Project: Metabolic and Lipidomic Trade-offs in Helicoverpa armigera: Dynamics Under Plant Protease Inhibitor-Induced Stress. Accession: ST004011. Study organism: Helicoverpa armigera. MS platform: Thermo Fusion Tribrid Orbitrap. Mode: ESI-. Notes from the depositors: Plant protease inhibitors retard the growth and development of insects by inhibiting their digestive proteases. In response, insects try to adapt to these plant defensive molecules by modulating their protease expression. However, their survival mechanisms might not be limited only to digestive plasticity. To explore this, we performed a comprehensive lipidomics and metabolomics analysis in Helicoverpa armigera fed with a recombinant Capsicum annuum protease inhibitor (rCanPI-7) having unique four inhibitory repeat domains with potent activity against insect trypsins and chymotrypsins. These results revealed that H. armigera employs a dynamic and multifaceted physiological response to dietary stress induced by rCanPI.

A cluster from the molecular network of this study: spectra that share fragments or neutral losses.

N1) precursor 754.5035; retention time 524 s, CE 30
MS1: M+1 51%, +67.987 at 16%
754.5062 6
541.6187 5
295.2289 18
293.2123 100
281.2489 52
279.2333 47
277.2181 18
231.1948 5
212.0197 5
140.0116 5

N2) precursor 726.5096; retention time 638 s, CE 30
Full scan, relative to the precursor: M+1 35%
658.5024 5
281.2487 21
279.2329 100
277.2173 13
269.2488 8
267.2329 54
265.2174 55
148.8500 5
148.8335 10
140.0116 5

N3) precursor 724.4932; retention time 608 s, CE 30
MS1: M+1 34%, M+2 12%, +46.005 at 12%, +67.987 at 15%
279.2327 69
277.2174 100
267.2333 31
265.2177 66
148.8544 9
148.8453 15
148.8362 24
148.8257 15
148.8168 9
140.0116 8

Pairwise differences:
N2 vs N3: delta m/z 2.0164, +H2
N1 vs N2: delta m/z 27.9940, +CO

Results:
N2: Main product ions: 279.2329 C18H31O2-, 265.2174 C17H29O2-. Level 3: PE 35:3 | C40H74NO8P | [M-H]-.
N3: Fragments are those of a phosphatidylethanolamine. Mass fits PE 35:4, C40H72NO8P, as [M-H]-.
N1: [M-H]- of PE 36:4;O, C41H74NO9P.
